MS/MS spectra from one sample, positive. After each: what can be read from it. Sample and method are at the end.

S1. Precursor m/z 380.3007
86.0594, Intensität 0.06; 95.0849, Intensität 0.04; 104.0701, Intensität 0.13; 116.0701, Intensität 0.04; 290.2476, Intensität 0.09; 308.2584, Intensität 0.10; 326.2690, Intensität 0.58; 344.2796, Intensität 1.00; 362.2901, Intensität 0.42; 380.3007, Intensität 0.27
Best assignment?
Ion C19H42NO6+, likely [M+H]+ of C19H41NO6; structure open. Confidence 0.86. RT = 8.7 min.
Peak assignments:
86.0594 = C4H8NO+
95.0849 = C7H11+
104.0701 = C4H10NO2+
290.2476 = C19H32NO+ (H10O5 lost)
308.2584 = C19H34NO2+ (H8O4 lost)
326.2690 = C19H36NO3+ (3 H2O lost)
344.2796 = C19H38NO4+ (2 H2O lost)
362.2901 = C19H40NO5+ (H2O lost)
380.3007 = C19H42NO6+ (precursor)

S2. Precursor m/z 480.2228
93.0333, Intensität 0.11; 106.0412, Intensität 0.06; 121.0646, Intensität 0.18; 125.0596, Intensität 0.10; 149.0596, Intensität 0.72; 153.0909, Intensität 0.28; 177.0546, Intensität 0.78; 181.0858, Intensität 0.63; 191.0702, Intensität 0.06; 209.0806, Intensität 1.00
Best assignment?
Ion C24H34NO9+, likely [M+NH4]+ of C24H30O9; structure open. Confidence 0.97. RT = 8.7 min.
Peak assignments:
93.0333 = C6H5O+
121.0646 = C8H9O+
125.0596 = C7H9O2+
149.0596 = C9H9O2+
153.0909 = C9H13O2+
177.0546 = C10H9O3+
181.0858 = C10H13O3+
191.0702 = C11H11O3+
209.0806 = C11H13O4+

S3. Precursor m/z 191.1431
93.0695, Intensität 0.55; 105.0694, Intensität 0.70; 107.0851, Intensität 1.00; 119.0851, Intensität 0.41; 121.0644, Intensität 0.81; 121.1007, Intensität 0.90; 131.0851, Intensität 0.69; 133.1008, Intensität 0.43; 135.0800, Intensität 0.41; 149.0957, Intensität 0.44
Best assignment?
Ion formula C13H19O+; adduct and structure open. Possibly formed in the source. Confidence 1.00. RT = 8.7 min.
Peak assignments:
93.0695 = C7H9+ (C6H10O lost)
105.0694 = C8H9+ (C5H10O lost)
107.0851 = C8H11+ (C5H8O lost)
119.0851 = C9H11+ (C4H8O lost)
121.0644 = C8H9O+ (C5H10 lost)
121.1007 = C9H13+ (C4H6O lost)
131.0851 = C10H11+ (C3H8O lost)
133.1008 = C10H13+ (C3H6O lost)
135.0800 = C9H11O+ (C4H8 lost)
149.0957 = C10H13O+ (C3H6 lost)

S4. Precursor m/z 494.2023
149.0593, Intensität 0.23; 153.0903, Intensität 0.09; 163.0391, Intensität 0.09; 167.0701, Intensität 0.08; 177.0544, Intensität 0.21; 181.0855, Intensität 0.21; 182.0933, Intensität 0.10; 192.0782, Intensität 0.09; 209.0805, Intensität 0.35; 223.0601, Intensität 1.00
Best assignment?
Ion C24H32NO10+, likely [M+NH4]+ of C24H28O10; structure open. Confidence 0.99. RT = 8.7 min.
Structure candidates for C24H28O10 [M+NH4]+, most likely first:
COc1cc(C(=O)C(COC(C)=O)Oc2c(OC)cc(C)cc2OC)cc(OC)c1OC(C)=O 8%
COc1cc(C(OC(C)=O)C(C)Oc2c(OC)cc(C=CC(=O)O)cc2OC)cc(OC)c1O (in silico) 4%
something else 88%
Peak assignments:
149.0593 = C9H9O2+
153.0903 = C9H13O2+
163.0391 = C9H7O3+
167.0701 = C9H11O3+
177.0544 = C10H9O3+
181.0855 = C10H13O3+
182.0933 = C10H14O3+•
209.0805 = C11H13O4+
223.0601 = C11H11O5+

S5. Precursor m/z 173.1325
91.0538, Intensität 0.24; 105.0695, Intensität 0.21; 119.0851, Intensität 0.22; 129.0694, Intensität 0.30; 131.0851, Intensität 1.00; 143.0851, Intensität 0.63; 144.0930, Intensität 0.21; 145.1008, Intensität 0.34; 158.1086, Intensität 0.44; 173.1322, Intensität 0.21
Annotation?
Ion formula C13H17+; adduct and structure open. Confidence 1.00. RT = 8.7 min.
Peak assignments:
91.0538 = C7H7+ (C6H10 lost)
105.0695 = C8H9+ (C5H8 lost)
119.0851 = C9H11+ (C4H6 lost)
129.0694 = C10H9+ (C3H8 lost)
131.0851 = C10H11+ (C3H6 lost)
143.0851 = C11H11+ (C2H6 lost)
144.0930 = C11H12+•
145.1008 = C11H13+ (C2H4 lost)
158.1086 = C12H14+•
173.1322 = C13H17+ (precursor)

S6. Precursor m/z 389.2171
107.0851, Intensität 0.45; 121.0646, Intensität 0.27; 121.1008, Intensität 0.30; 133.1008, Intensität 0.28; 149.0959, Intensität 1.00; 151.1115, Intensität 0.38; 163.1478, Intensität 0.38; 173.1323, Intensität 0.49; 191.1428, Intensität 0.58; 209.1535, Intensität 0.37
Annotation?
Ion C19H33O8+, likely [M+H]+ of C19H32O8; structure open. Class: Fatty Acyls. Confidence 0.97. RT = 8.7 min.
Peak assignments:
107.0851 = C8H11+
121.0646 = C8H9O+
121.1008 = C9H13+
133.1008 = C10H13+
149.0959 = C10H13O+
151.1115 = C10H15O+
163.1478 = C12H19+
173.1323 = C13H17+
191.1428 = C13H19O+
209.1535 = C13H21O2+

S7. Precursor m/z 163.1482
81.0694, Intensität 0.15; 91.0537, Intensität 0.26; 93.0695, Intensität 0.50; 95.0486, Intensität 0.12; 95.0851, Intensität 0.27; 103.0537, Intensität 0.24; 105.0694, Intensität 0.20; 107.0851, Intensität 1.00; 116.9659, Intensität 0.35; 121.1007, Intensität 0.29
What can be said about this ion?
Ion formula C12H19+; adduct and structure open. Confidence 1.00. RT = 8.7 min.
Peak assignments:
81.0694 = C6H9+ (C6H10 lost)
91.0537 = C7H7+ (C5H12 lost)
93.0695 = C7H9+ (C5H10 lost)
95.0851 = C7H11+ (C5H8 lost)
105.0694 = C8H9+ (C4H10 lost)
107.0851 = C8H11+ (C4H8 lost)
121.1007 = C9H13+ (C3H6 lost)

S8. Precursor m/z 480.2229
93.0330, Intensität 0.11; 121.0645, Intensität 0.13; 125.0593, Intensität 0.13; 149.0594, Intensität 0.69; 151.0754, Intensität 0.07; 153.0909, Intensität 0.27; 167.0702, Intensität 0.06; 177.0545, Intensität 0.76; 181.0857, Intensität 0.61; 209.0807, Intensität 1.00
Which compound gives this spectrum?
Ion C24H34NO9+, likely [M+NH4]+ of C24H30O9; structure open. Confidence 0.97. RT = 8.7 min.
Peak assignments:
93.0330 = C6H5O+
121.0645 = C8H9O+
125.0593 = C7H9O2+
149.0594 = C9H9O2+
151.0754 = C9H11O2+
153.0909 = C9H13O2+
167.0702 = C9H11O3+
177.0545 = C10H9O3+
181.0857 = C10H13O3+
209.0807 = C11H13O4+

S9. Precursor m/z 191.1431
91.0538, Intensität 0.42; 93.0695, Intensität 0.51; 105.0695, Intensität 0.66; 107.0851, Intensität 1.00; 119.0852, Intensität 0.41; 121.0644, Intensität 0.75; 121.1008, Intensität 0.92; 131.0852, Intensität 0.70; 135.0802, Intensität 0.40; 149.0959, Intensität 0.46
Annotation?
Ion formula C13H19O+; adduct and structure open. Possibly formed in the source. Confidence 1.00. RT = 8.7 min.
Peak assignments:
91.0538 = C7H7+
93.0695 = C7H9+ (C6H10O lost)
105.0695 = C8H9+ (C5H10O lost)
107.0851 = C8H11+ (C5H8O lost)
119.0852 = C9H11+ (C4H8O lost)
121.0644 = C8H9O+ (C5H10 lost)
121.1008 = C9H13+ (C4H6O lost)
131.0852 = C10H11+ (C3H8O lost)
135.0802 = C9H11O+ (C4H8 lost)
149.0959 = C10H13O+ (C3H6 lost)

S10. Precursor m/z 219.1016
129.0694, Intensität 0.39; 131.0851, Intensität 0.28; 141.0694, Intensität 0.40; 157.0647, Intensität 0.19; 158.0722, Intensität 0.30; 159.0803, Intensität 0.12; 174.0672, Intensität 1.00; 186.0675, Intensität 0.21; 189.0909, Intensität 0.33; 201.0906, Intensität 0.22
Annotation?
Ion formula C13H15O3+; adduct and structure open. Confidence 1.00. RT = 8.7 min.
Peak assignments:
129.0694 = C10H9+ (C3H6O3 lost)
131.0851 = C10H11+ (C3H4O3 lost)
141.0694 = C11H9+ (C2H6O3 lost)
157.0647 = C11H9O+ (C2H6O2 lost)
158.0722 = C11H10O+•
159.0803 = C11H11O+ (C2H4O2 lost)
174.0672 = C11H10O2+•
186.0675 = C12H10O2+•
189.0909 = C12H13O2+ (CH2O lost)
201.0906 = C13H13O2+ (H2O lost)

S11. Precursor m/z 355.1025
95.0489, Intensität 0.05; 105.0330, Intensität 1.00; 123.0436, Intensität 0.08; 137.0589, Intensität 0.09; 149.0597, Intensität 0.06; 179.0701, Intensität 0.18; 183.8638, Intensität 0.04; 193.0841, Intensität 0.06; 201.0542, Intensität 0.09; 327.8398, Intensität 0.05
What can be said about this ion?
Ion formula C16H19O9+; adduct and structure open. Confidence 0.99. RT = 8.8 min.
Structure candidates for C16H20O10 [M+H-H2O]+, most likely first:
O=C(OCC(O)COC1OC(C(=O)O)C(O)C(O)C1O)c1ccccc1 30%
something else 70%
Peak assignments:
95.0489 = C6H7O+
105.0330 = C7H5O+
123.0436 = C7H7O2+
137.0589 = C8H9O2+
149.0597 = C9H9O2+
179.0701 = C10H11O3+
201.0542 = C12H9O3+

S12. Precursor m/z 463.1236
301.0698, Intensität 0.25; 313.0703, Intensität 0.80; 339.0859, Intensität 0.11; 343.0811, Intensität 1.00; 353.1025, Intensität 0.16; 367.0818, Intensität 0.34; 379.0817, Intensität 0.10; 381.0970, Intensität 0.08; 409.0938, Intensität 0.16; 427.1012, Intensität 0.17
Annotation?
Ion formula C22H23O11+; adduct and structure open. Class: Flavonoids. Confidence 1.00. RT = 8.8 min.
Peak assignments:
301.0698 = C16H13O6+
313.0703 = C17H13O6+
339.0859 = C19H15O6+
343.0811 = C18H15O7+
427.1012 = C22H19O9+ (2 H2O lost)

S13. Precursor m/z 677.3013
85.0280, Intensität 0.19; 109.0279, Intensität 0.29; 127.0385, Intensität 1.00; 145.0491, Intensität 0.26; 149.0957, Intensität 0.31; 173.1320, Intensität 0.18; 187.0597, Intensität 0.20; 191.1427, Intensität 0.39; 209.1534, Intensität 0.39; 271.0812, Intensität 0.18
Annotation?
Ion C31H49O16+, likely [M+H]+ of C31H48O16; structure open. Confidence 0.80. RT = 8.8 min.
Peak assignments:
85.0280 = C4H5O2+
109.0279 = C6H5O2+
127.0385 = C6H7O3+
145.0491 = C6H9O4+
149.0957 = C10H13O+
173.1320 = C13H17+
187.0597 = C8H11O5+
191.1427 = C13H19O+
209.1534 = C13H21O2+
271.0812 = C12H15O7+

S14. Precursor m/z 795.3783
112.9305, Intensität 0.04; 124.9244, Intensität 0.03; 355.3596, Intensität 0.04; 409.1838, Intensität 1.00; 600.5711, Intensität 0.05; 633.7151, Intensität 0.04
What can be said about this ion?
Unknown. RT = 8.8 min

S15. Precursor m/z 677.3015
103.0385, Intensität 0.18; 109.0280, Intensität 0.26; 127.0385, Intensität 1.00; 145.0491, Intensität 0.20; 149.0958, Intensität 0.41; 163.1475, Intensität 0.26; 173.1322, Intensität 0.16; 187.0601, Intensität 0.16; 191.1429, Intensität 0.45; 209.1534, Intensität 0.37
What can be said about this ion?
Ion formula C31H49O16+; adduct and structure open. Confidence 0.98. RT = 8.9 min.
Peak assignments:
103.0385 = C4H7O3+
109.0280 = C6H5O2+
127.0385 = C6H7O3+
145.0491 = C6H9O4+
149.0958 = C10H13O+
163.1475 = C12H19+
173.1322 = C13H17+
187.0601 = C8H11O5+
191.1429 = C13H19O+
209.1534 = C13H21O2+

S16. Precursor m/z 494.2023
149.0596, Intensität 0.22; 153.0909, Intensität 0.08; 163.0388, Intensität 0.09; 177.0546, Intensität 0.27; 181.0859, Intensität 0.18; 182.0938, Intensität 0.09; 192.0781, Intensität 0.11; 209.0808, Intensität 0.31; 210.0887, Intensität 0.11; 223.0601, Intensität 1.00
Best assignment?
Ion C24H32NO10+, likely [M+NH4]+ of C24H28O10; structure open. Confidence 0.99. RT = 8.9 min.
Structure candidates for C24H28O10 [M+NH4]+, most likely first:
COc1cc(C(=O)C(COC(C)=O)Oc2c(OC)cc(C)cc2OC)cc(OC)c1OC(C)=O 8%
COc1cc(C(OC(C)=O)C(C)Oc2c(OC)cc(C=CC(=O)O)cc2OC)cc(OC)c1O (in silico) 4%
something else 88%
Peak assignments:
149.0596 = C9H9O2+
153.0909 = C9H13O2+
163.0388 = C9H7O3+
177.0546 = C10H9O3+
181.0859 = C10H13O3+
192.0781 = C11H12O3+•
209.0808 = C11H13O4+
210.0887 = C11H14O4+•
223.0601 = C11H11O5+

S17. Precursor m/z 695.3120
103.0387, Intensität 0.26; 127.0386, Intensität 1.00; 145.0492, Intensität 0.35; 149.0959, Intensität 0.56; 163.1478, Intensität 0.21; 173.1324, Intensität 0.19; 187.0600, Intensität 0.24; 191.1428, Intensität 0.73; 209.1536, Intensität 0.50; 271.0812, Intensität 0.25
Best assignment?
Ion C31H51O17+, likely [M+H]+ of C31H50O17; structure open. Class: Saccharolipids. Confidence 0.95. RT = 8.9 min.
Peak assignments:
103.0387 = C4H7O3+
127.0386 = C6H7O3+
145.0492 = C6H9O4+
149.0959 = C10H13O+
163.1478 = C12H19+
173.1324 = C13H17+
187.0600 = C8H11O5+
191.1428 = C13H19O+
209.1536 = C13H21O2+
271.0812 = C12H15O7+

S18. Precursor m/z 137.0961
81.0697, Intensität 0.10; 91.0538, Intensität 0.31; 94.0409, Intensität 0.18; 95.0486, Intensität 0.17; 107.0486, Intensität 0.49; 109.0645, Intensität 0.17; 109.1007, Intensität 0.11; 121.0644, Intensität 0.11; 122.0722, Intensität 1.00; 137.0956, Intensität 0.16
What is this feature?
Ion formula C9H13O+; adduct and structure open. Possibly formed in the source. Confidence 1.00. RT = 8.9 min.
Peak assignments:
81.0697 = C6H9+ (C3H4O lost)
91.0538 = C7H7+ (C2H6O lost)
94.0409 = C6H6O+•
95.0486 = C6H7O+ (C3H6 lost)
107.0486 = C7H7O+ (C2H6 lost)
109.0645 = C7H9O+ (C2H4 lost)
109.1007 = C8H13+ (CO lost)
121.0644 = C8H9O+ (CH4 lost)
122.0722 = C8H10O+•
137.0956 = C9H13O+ (precursor)

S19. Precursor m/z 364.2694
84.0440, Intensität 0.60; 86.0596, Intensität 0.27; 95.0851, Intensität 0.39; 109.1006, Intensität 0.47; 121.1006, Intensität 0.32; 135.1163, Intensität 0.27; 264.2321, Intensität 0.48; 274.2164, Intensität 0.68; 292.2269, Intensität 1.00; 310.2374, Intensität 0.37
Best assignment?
Ion C18H38NO6+, likely [M+H]+ of C18H37NO6; structure open. Confidence 0.98. RT = 8.9 min.
Structure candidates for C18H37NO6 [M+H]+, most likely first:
OCCCC(O)CCCCCCCCC(O)C1NC(CO)C(O)C1O 23%
OCCCCC(O)CCCCCCCC(O)C1NC(CO)C(O)C1O (in silico) 6%
OCCCC(O)C(O)CCCCCCCCC1NC(CO)C(O)C1O 4%
something else 67%
Peak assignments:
84.0440 = C4H6NO+
86.0596 = C4H8NO+
95.0851 = C7H11+
109.1006 = C8H13+
121.1006 = C9H13+
135.1163 = C10H15+
264.2321 = C17H30NO+
274.2164 = C18H28NO+ (H10O5 lost)
292.2269 = C18H30NO2+ (H8O4 lost)
310.2374 = C18H32NO3+ (3 H2O lost)

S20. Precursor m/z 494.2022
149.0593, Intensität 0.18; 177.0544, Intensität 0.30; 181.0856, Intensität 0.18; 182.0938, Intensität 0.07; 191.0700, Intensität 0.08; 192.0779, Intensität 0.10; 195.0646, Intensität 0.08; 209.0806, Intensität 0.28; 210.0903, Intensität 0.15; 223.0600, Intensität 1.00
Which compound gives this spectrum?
Ion C24H32NO10+, likely [M+NH4]+ of C24H28O10; structure open. Confidence 0.99. RT = 8.9 min.
Structure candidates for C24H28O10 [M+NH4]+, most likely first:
COc1cc(C(=O)C(COC(C)=O)Oc2c(OC)cc(C)cc2OC)cc(OC)c1OC(C)=O 8%
COc1cc(C(OC(C)=O)C(C)Oc2c(OC)cc(C=CC(=O)O)cc2OC)cc(OC)c1O (in silico) 4%
something else 88%
Peak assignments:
149.0593 = C9H9O2+
177.0544 = C10H9O3+
181.0856 = C10H13O3+
191.0700 = C11H11O3+
192.0779 = C11H12O3+•
195.0646 = C10H11O4+
209.0806 = C11H13O4+
210.0903 = C14H12NO+
223.0600 = C11H11O5+

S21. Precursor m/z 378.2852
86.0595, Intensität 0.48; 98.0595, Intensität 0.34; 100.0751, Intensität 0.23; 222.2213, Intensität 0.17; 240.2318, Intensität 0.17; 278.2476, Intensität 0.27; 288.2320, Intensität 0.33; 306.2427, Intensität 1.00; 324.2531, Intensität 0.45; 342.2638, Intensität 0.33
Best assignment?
Ion formula C19H40NO6+; adduct and structure open. Confidence 0.99. RT = 9.0 min.
Peak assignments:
86.0595 = C4H8NO+
98.0595 = C5H8NO+
100.0751 = C5H10NO+
240.2318 = C15H30NO+
278.2476 = C18H32NO+
288.2320 = C19H30NO+ (H10O5 lost)
306.2427 = C19H32NO2+ (H8O4 lost)
324.2531 = C19H34NO3+ (3 H2O lost)
342.2638 = C19H36NO4+ (2 H2O lost)

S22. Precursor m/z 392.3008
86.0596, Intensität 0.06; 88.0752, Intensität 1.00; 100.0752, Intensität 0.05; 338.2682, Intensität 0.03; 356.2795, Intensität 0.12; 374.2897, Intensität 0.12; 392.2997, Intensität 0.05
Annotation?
Ion C20H42NO6+, likely [M+H]+ of C20H41NO6; structure open. Confidence 0.90. RT = 9.0 min.
Peak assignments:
86.0596 = C4H8NO+
88.0752 = C4H10NO+
100.0752 = C5H10NO+
356.2795 = C20H38NO4+ (2 H2O lost)
374.2897 = C20H40NO5+ (H2O lost)
392.2997 = C20H42NO6+ (precursor)

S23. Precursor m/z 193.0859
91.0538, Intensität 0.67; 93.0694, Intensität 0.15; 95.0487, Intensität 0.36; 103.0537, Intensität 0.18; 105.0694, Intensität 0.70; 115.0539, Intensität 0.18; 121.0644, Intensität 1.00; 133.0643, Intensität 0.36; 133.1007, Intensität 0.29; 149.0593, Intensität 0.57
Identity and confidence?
Ion formula C11H13O3+; adduct and structure open. Confidence 1.00. RT = 9.0 min.
Peak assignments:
91.0538 = C7H7+
93.0694 = C7H9+
95.0487 = C6H7O+ (C5H6O2 lost)
103.0537 = C8H7+ (C3H6O3 lost)
105.0694 = C8H9+ (C3H4O3 lost)
115.0539 = C9H7+ (C2H6O3 lost)
121.0644 = C8H9O+ (C3H4O2 lost)
133.0643 = C9H9O+ (C2H4O2 lost)
149.0593 = C9H9O2+ (C2H4O lost)

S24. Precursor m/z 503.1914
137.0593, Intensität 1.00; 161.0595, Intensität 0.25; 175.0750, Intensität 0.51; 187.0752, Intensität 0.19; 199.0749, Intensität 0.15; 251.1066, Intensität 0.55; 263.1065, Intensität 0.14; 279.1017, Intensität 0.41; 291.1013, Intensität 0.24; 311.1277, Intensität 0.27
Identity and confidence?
Level 2: Dehydrodiconiferyl alcohol 4-O-beta-D-glucopyranoside | C26H32O11 | [M+H-H2O]+ | COc1cc(C2Oc3c(OC)cc(C=CCO)cc3C2CO)ccc1OC1OC(CO)C(O)C(O)C1O Isomers are not excluded. Belongs to Phenylpropanoids and polyketides > 2-arylbenzofuran flavonoids. RT = 9.0 min.
Peak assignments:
137.0593 = C8H9O2+
161.0595 = C10H9O2+
175.0750 = C11H11O2+
187.0752 = C12H11O2+
199.0749 = C13H11O2+
251.1066 = C17H15O2+
263.1065 = C18H15O2+
279.1017 = C18H15O3+
291.1013 = C19H15O3+
311.1277 = C19H19O4+

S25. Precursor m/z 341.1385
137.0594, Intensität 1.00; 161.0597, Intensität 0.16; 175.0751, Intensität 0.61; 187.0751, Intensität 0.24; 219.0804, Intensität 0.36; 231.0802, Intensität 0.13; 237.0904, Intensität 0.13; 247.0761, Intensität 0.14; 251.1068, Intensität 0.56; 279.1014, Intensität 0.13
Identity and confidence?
Ion formula C20H21O5+; adduct and structure open. Confidence 1.00. RT = 9.0 min.
Structure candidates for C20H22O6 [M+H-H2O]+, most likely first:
Dehydrodiconiferyl alcohol, COc1cc(C2Oc3c(OC)cc(C=CCO)cc3C2CO)ccc1O 9%
COc1cc(C2Oc3cc(C=CCO)cc(OC)c3C2CO)ccc1O 3%
something else 88%
Peak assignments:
137.0594 = C8H9O2+
161.0597 = C10H9O2+
175.0751 = C11H11O2+
187.0751 = C12H11O2+
219.0804 = C16H11O+
231.0802 = C17H11O+
237.0904 = C16H13O2+
251.1068 = C17H15O2+ (C3H6O3 lost)
279.1014 = C18H15O3+ (C2H6O2 lost)

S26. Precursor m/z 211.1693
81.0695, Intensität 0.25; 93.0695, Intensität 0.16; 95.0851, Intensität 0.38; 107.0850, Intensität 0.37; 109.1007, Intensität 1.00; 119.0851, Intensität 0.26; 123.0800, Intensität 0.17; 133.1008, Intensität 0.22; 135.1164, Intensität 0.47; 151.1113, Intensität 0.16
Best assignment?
Ion formula C13H23O2+; adduct and structure open. Confidence 1.00. RT = 9.0 min.
Peak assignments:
81.0695 = C6H9+
93.0695 = C7H9+
95.0851 = C7H11+
107.0850 = C8H11+
109.1007 = C8H13+
123.0800 = C8H11O+ (C5H12O lost)
133.1008 = C10H13+ (C3H10O2 lost)
135.1164 = C10H15+ (C3H8O2 lost)
151.1113 = C10H15O+ (C3H8O lost)

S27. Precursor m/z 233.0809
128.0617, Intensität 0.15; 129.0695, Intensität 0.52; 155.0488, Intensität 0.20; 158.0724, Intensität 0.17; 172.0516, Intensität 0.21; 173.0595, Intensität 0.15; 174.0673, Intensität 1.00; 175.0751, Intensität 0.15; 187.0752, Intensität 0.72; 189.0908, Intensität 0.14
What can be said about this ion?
Ion C13H13O4+, likely [M+H]+ of C13H12O4; structure open. Confidence 0.75. RT = 9.0 min.
Peak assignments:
128.0617 = C10H8+•
129.0695 = C10H9+
155.0488 = C11H7O+ (C2H6O3 lost)
158.0724 = C11H10O+•
172.0516 = C11H8O2+•
173.0595 = C11H9O2+ (C2H4O2 lost)
174.0673 = C11H10O2+•
175.0751 = C11H11O2+ (C2H2O2 lost)
187.0752 = C12H11O2+ (CH2O2 lost)
189.0908 = C12H13O2+ (CO2 lost)

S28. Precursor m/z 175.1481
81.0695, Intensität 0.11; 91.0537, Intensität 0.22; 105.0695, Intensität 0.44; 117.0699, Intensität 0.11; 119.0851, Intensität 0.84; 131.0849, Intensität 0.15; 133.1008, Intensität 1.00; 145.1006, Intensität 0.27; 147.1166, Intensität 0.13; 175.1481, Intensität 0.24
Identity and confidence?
Ion formula C13H19+; adduct and structure open. Confidence 1.00. RT = 9.0 min.
Peak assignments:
81.0695 = C6H9+ (C7H10 lost)
91.0537 = C7H7+ (C6H12 lost)
105.0695 = C8H9+ (C5H10 lost)
117.0699 = C9H9+ (C4H10 lost)
119.0851 = C9H11+ (C4H8 lost)
131.0849 = C10H11+ (C3H8 lost)
133.1008 = C10H13+ (C3H6 lost)
145.1006 = C11H13+ (C2H6 lost)
147.1166 = C11H15+ (C2H4 lost)
175.1481 = C13H19+ (precursor)

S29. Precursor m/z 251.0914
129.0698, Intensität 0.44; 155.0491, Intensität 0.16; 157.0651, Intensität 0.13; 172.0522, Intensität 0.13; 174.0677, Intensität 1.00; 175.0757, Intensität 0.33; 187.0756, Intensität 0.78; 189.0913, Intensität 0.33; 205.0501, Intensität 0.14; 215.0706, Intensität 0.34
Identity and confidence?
Ion C13H15O5+, likely [M+H]+ of C13H14O5; structure open. Confidence 0.98. RT = 9.1 min.
Peak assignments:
129.0698 = C10H9+
155.0491 = C11H7O+ (C2H8O4 lost)
157.0651 = C11H9O+ (C2H6O4 lost)
172.0522 = C11H8O2+•
174.0677 = C11H10O2+•
175.0757 = C11H11O2+ (C2H4O3 lost)
187.0756 = C12H11O2+ (CH2O2 + H2O lost)
189.0913 = C12H13O2+ (CH2O3 lost)
215.0706 = C13H11O3+ (2 H2O lost)

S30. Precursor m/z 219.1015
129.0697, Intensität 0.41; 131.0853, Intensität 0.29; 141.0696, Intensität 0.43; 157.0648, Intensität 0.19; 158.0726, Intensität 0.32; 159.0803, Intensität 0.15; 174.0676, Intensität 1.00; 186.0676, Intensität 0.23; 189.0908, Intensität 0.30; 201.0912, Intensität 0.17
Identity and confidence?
Ion formula C13H15O3+; adduct and structure open. Possibly formed in the source. Confidence 1.00. RT = 9.1 min.
Peak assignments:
129.0697 = C10H9+ (C3H6O3 lost)
131.0853 = C10H11+ (C3H4O3 lost)
141.0696 = C11H9+ (C2H6O3 lost)
157.0648 = C11H9O+ (C2H6O2 lost)
158.0726 = C11H10O+•
159.0803 = C11H11O+ (C2H4O2 lost)
174.0676 = C11H10O2+•
186.0676 = C12H10O2+•
189.0908 = C12H13O2+ (CH2O lost)
201.0912 = C13H13O2+ (H2O lost)

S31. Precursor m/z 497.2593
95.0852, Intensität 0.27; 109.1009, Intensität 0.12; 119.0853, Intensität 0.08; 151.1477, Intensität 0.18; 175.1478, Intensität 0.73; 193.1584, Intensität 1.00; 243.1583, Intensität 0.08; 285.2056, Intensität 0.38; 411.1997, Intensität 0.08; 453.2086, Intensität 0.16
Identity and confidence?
Ion C22H41O12+, likely [M+H]+ of C22H40O12; structure open. Class: Fatty Acyls. Confidence 0.87. RT = 9.1 min.
Peak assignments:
95.0852 = C7H11+
109.1009 = C8H13+
119.0853 = C9H11+
151.1477 = C11H19+
175.1478 = C13H19+
193.1584 = C13H21O+
243.1583 = C13H23O4+
285.2056 = C16H29O4+
411.1997 = C21H31O8+ (CH10O4 lost)

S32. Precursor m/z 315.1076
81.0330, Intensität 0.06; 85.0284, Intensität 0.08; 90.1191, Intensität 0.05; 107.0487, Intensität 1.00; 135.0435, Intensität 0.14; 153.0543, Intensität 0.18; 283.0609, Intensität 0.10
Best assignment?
Ion C14H19O8+, likely [M+H]+ of C14H18O8; structure open. Confidence 0.73. RT = 9.1 min.
Peak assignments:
81.0330 = C5H5O+
85.0284 = C4H5O2+
107.0487 = C7H7O+
135.0435 = C8H7O2+
153.0543 = C8H9O3+

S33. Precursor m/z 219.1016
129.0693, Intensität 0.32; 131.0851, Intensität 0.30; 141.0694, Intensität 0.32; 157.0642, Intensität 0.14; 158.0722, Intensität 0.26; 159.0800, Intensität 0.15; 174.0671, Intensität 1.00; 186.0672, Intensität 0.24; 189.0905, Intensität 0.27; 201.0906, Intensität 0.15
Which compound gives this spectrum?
Ion formula C13H15O3+; adduct and structure open. Possibly formed in the source. Confidence 1.00. RT = 9.1 min.
Peak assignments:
129.0693 = C10H9+ (C3H6O3 lost)
131.0851 = C10H11+ (C3H4O3 lost)
141.0694 = C11H9+ (C2H6O3 lost)
157.0642 = C11H9O+ (C2H6O2 lost)
158.0722 = C11H10O+•
159.0800 = C11H11O+ (C2H4O2 lost)
174.0671 = C11H10O2+•
186.0672 = C12H10O2+•
189.0905 = C12H13O2+ (CH2O lost)
201.0906 = C13H13O2+ (H2O lost)

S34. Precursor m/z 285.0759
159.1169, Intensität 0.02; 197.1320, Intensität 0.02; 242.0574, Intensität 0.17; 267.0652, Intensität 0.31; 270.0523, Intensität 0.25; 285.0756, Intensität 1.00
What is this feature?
Ion C16H13O5+, likely [M+H]+ of C16H12O5; structure open. Confidence 0.98. RT = 9.1 min.
Peak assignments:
242.0574 = C14H10O4+•
267.0652 = C16H11O4+ (H2O lost)
270.0523 = C15H10O5+•
285.0756 = C16H13O5+ (precursor)

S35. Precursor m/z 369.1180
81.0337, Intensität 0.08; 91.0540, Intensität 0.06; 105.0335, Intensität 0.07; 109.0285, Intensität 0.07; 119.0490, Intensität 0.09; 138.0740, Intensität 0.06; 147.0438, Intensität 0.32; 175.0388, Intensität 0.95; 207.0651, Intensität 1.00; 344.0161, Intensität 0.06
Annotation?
Ion formula C17H21O9+; adduct and structure open. Class: Cinnamic acids and derivatives. Confidence 1.00. RT = 9.2 min.
Peak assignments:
81.0337 = C5H5O+
91.0540 = C7H7+
105.0335 = C7H5O+
109.0285 = C6H5O2+
119.0490 = C8H7O+
147.0438 = C9H7O2+
175.0388 = C10H7O3+
207.0651 = C11H11O4+

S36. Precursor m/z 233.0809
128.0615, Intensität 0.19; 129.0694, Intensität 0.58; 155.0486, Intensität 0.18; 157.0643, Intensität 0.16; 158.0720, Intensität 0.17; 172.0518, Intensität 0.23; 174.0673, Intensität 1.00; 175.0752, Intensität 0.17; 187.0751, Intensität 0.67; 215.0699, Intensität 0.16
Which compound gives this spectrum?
Ion formula C13H13O4+; adduct and structure open. Confidence 1.00. RT = 9.3 min.
Peak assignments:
128.0615 = C10H8+•
129.0694 = C10H9+
155.0486 = C11H7O+ (C2H6O3 lost)
157.0643 = C11H9O+ (C2H4O3 lost)
158.0720 = C11H10O+•
172.0518 = C11H8O2+•
174.0673 = C11H10O2+•
175.0752 = C11H11O2+ (C2H2O2 lost)
187.0751 = C12H11O2+ (CH2O2 lost)
215.0699 = C13H11O3+ (H2O lost)

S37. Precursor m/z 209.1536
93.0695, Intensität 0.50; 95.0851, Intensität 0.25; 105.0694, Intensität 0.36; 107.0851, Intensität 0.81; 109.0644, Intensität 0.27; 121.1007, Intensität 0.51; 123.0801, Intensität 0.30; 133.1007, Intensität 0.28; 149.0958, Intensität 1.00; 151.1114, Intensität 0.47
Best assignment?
Ion formula C13H21O2+; adduct and structure open. Confidence 1.00. RT = 9.3 min.
Peak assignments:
93.0695 = C7H9+
95.0851 = C7H11+
105.0694 = C8H9+
107.0851 = C8H11+
109.0644 = C7H9O+
121.1007 = C9H13+ (C4H8O2 lost)
123.0801 = C8H11O+ (C5H10O lost)
133.1007 = C10H13+ (C3H8O2 lost)
149.0958 = C10H13O+ (C3H8O lost)
151.1114 = C10H15O+ (C3H6O lost)

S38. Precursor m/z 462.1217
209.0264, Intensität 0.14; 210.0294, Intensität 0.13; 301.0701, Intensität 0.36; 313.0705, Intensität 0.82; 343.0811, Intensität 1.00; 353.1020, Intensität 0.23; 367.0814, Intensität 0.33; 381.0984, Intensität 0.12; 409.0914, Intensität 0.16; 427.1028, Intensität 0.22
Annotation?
Not annotated. RT = 9.3 min

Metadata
Sample origin: Sorghum bicolor
Acquired on: Orbitrap Fusion
Study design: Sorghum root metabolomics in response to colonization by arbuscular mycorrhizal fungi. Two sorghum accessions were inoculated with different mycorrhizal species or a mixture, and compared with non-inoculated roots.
Sample metadata: method: HSS T3 reversed-phase LC, positive ESI, Orbitrap Fusion; material: root; strain: accession PI29
Dataset: Sorghum Root Metabolomics
